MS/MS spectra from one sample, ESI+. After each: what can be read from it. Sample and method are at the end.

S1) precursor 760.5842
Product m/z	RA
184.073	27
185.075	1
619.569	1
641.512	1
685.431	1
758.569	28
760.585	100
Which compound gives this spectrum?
Lipid: PC 34:1 (C42H82NO8P, [M+H]+). Observed at 7.7 min.
Annotated peaks: 184.073 C5H15NO4P+; 760.585 C42H83NO8P+ (precursor)

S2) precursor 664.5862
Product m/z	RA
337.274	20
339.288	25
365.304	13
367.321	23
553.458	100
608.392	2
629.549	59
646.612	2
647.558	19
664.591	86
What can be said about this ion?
Fragments are those of a diacylglycerol. Mass fits DG 38:3, C41H74O5, as [M+NH4]+. Observed at 8.2 min.
Annotated peaks: 337.274 C21H37O3+; 339.288 C21H39O3+; 365.304 C23H41O3+; 367.321 C23H43O3+; 629.549 C41H73O4+ (loss of H2O + NH3); 647.558 C41H75O5+ (loss of NH3); 664.591 C41H78NO5+ (precursor)

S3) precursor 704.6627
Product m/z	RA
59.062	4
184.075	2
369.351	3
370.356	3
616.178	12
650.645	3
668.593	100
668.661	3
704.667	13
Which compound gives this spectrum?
Unassigned. Observed at 8.2 min.

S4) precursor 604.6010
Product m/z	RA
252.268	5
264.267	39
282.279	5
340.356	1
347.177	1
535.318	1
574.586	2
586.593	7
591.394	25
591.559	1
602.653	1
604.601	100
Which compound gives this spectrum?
The ion is C40H78NO2+. Class: Sphingolipids. (p = 1.00). Observed at 8.5 min.
Annotated peaks: 252.268 C17H34N+; 264.267 C18H34N+; 282.279 C18H36NO+; 586.593 C40H76NO+ (loss of H2O); 604.601 C40H78NO2+ (precursor)

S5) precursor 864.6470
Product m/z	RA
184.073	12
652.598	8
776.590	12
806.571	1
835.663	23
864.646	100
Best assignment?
phosphatidylcholine; PC 42:5; C50H90NO8P; [M+H]+. Observed at 7.8 min.
Annotated peaks: 184.073 C5H15NO4P+; 864.646 C50H91NO8P+ (precursor)

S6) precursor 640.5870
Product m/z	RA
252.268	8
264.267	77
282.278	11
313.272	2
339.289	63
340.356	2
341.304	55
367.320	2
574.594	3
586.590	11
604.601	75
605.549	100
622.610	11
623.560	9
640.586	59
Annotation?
The ion is C39H78NO5+. Class: Glycerolipids. (p = 1.00). Observed at 8.5 min.
Annotated peaks: 252.268 C17H34N+; 264.267 C18H34N+; 282.278 C18H36NO+; 339.289 C21H39O3+; 341.304 C21H41O3+; 605.549 C39H73O4+ (loss of H2O + NH3); 623.560 C39H75O5+ (loss of NH3); 640.586 C39H78NO5+ (precursor)

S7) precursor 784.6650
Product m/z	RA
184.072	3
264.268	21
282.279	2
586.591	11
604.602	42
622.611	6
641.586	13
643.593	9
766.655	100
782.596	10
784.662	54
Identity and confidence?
C46H90NO8+; most likely C46H89NO8 as [M+H]+. No structure assigned. Class: Sphingolipids. (p = 1.00). Observed at 7.9 min.
Annotated peaks: 264.268 C18H34N+; 586.591 C40H76NO+; 604.602 C40H78NO2+; 622.611 C40H80NO3+; 641.586 C43H77O3+; 766.655 C46H88NO7+ (loss of H2O); 784.662 C46H90NO8+ (precursor)

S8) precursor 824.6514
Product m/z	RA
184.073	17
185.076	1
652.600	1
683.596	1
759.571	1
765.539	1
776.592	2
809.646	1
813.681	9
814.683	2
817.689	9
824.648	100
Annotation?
ether phosphatidylcholine; PC O-40:4; C48H90NO7P; [M+H]+. Observed at 7.8 min.
Annotated peaks: 184.073 C5H15NO4P+; 652.600 C44H78NO2+; 683.596 C45H79O4+; 776.592 C46H83NO6P+ (loss of C2H8O); 824.648 C48H91NO7P+ (precursor)

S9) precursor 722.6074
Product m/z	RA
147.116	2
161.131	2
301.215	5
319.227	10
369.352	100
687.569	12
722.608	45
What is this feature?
Lipid CE 20:4;O2 (C47H76O4, [M+NH4]+); chains and positions are not fixed. (p = 0.93). Observed at 8.5 min.
Annotated peaks: 301.215 C20H29O2+; 319.227 C20H31O3+; 369.352 C27H45+; 687.569 C47H75O3+ (loss of H2O + NH3); 722.608 C47H80NO4+ (precursor)

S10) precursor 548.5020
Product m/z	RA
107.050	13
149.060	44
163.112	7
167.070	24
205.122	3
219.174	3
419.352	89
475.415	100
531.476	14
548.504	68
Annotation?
The ion is C35H66NO3+. Class: Fatty Acyls. (p = 1.00). Observed at 8.2 min.
Annotated peaks: 107.050 C7H7O+; 149.060 C9H9O2+; 163.112 C11H15O+; 167.070 C9H11O3+; 419.352 C27H47O3+; 475.415 C31H55O3+ (loss of C4H11N); 531.476 C35H63O3+ (loss of NH3); 548.504 C35H66NO3+ (precursor)

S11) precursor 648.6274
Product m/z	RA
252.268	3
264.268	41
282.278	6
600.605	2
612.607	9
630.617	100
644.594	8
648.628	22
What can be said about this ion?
ceramide; Cer 18:1;O2/24:1; C42H81NO3; [M+H]+. Observed at 8.5 min.
Annotated peaks: 264.268 C18H34N+; 282.278 C18H36NO+; 612.607 C42H78NO+ (loss of 2 H2O); 630.617 C42H80NO2+ (loss of H2O); 648.628 C42H82NO3+ (precursor)

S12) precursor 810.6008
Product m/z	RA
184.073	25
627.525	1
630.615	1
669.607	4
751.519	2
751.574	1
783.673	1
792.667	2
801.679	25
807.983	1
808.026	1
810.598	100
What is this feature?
Fragments are those of a phosphatidylcholine. Mass fits PC 38:4, C46H84NO8P, as [M+H]+. Observed at 8.1 min.
Annotated peaks: 184.073 C5H15NO4P+; 810.598 C46H85NO8P+ (precursor)

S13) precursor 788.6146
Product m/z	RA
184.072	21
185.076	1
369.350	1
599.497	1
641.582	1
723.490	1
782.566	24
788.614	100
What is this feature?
PC 36:1, C44H86NO8P, [M+H]+; phosphatidylcholine by its class-specific fragments. Observed at 8.1 min.
Annotated peaks: 184.072 C5H15NO4P+; 788.614 C44H87NO8P+ (precursor)

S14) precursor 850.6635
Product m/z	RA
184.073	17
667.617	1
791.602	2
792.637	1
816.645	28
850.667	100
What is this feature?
Lipid: PC O-42:5 (C50H92NO7P, [M+H]+). Observed at 8.0 min.
Annotated peaks: 184.073 C5H15NO4P+; 850.667 C50H93NO7P+ (precursor)

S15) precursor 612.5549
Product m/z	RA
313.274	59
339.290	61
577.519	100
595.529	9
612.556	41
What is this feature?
diacylglycerol; DG 16:0_18:1; C37H70O5; [M+NH4]+. Observed at 8.0 min.
Annotated peaks: 313.274 C19H37O3+; 339.290 C21H39O3+; 577.519 C37H69O4+ (loss of H2O + NH3); 595.529 C37H71O5+ (loss of NH3); 612.556 C37H74NO5+ (precursor)

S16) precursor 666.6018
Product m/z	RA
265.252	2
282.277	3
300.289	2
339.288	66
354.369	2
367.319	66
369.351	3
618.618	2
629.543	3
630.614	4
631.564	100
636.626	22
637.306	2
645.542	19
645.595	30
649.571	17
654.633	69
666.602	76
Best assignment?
Lipid: DG 18:1_20:1 (C41H76O5, [M+NH4]+). Observed at 8.5 min.
Annotated peaks: 339.288 C21H39O3+; 367.319 C23H43O3+; 631.564 C41H75O4+ (loss of H2O + NH3); 666.602 C41H80NO5+ (precursor)

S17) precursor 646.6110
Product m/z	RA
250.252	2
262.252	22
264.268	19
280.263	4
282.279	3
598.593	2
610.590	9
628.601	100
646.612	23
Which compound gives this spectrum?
The ion is C42H80NO3+. Class: Sphingolipids. (p = 0.99). Observed at 8.1 min.
Annotated peaks: 262.252 C18H32N+; 264.268 C18H34N+; 610.590 C42H76NO+ (loss of 2 H2O); 628.601 C42H78NO2+ (loss of H2O); 646.612 C42H80NO3+ (precursor)

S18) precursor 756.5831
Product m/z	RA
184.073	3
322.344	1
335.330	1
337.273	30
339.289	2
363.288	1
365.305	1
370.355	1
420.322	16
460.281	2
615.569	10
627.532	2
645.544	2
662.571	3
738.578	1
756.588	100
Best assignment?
Unknown. Observed at 7.9 min.

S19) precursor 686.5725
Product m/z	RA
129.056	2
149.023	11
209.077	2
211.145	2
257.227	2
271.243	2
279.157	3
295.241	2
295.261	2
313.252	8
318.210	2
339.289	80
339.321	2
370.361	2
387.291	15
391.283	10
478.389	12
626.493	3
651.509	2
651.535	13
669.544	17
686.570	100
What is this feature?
Fragments are those of a diacylglycerol. Mass fits DG 18:1_22:5, C43H72O5, as [M+NH4]+. Observed at 7.9 min.
Annotated peaks: 149.023 C8H5O3+; 313.252 C22H33O+; 339.289 C21H39O3+; 391.283 C24H39O4+; 478.389 C29H52NO4+; 651.535 C43H71O4+ (loss of H2O + NH3); 669.544 C43H73O5+ (loss of NH3); 686.570 C43H76NO5+ (precursor)

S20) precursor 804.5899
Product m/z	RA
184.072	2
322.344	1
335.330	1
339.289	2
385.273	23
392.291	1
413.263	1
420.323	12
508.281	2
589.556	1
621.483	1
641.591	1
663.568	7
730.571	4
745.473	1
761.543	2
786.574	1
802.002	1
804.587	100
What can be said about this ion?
The ion is C47H83NO7P+. Class: Glycerophospholipids. (p = 0.95). Observed at 7.8 min.
Annotated peaks: 184.072 C5H15NO4P+; 339.289 C21H39O3+; 420.323 C22H47NO4P+; 508.281 C27H43NO6P+; 621.483 C34H70O7P+; 804.587 C47H83NO7P+ (precursor)

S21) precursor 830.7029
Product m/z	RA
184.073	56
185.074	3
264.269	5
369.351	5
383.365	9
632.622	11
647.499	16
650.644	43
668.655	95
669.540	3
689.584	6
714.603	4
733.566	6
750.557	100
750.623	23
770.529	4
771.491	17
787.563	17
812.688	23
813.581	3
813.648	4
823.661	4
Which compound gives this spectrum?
ether phosphatidylcholine; PC O-40:1; C48H96NO7P; [M+H]+. Observed at 8.3 min.
Annotated peaks: 184.073 C5H15NO4P+; 264.269 C18H34N+; 369.351 C27H45+; 647.499 C36H72O7P+; 650.644 C42H84NO3+; 668.655 C42H86NO4+; 689.584 C40H82O6P+; 812.688 C48H95NO6P+ (loss of H2O)

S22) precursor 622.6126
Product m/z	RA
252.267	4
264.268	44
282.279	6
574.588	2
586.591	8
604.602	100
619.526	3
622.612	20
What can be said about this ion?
Level 3: Cer 18:1;O2/22:0 | C40H79NO3 | [M+H]+. Double-bond positions are not determined. Observed at 8.5 min.
Annotated peaks: 264.268 C18H34N+; 282.279 C18H36NO+; 586.591 C40H76NO+ (loss of 2 H2O); 604.602 C40H78NO2+ (loss of H2O); 622.612 C40H80NO3+ (precursor)

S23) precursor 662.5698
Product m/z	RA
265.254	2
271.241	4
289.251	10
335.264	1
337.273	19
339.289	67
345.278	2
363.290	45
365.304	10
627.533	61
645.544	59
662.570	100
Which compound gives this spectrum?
DG 18:1_20:3, C41H72O5, [M+NH4]+; diacylglycerol by its class-specific fragments. Observed at 7.9 min.
Annotated peaks: 271.241 C20H31+; 289.251 C20H33O+; 337.273 C21H37O3+; 339.289 C21H39O3+; 363.290 C23H39O3+; 365.304 C23H41O3+; 627.533 C41H71O4+ (loss of H2O + NH3); 645.544 C41H73O5+ (loss of NH3); 662.570 C41H76NO5+ (precursor)

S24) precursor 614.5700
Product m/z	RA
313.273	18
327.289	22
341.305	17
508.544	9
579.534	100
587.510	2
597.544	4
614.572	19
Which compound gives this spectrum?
Fragments are those of a diacylglycerol. Mass fits DG 34:0, C37H72O5, as [M+NH4]+. Only the total of carbons and double bonds is known. Observed at 8.5 min.
Annotated peaks: 313.273 C19H37O3+; 327.289 C20H39O3+; 341.305 C21H41O3+; 508.544 C34H70NO+; 579.534 C37H71O4+ (loss of H2O + NH3); 614.572 C37H76NO5+ (precursor)

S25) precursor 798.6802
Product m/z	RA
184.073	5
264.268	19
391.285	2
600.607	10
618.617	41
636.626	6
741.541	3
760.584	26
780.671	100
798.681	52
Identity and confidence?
C47H92NO8+; most likely C47H91NO8 as [M+H]+. No structure assigned. Class: Sphingolipids. (p = 0.99). Observed at 8.2 min.
Annotated peaks: 264.268 C18H34N+; 600.607 C41H78NO+; 618.617 C41H80NO2+; 636.626 C41H82NO3+; 780.671 C47H90NO7+ (loss of H2O); 798.681 C47H92NO8+ (precursor)

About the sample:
Run type: pooled QC
Study: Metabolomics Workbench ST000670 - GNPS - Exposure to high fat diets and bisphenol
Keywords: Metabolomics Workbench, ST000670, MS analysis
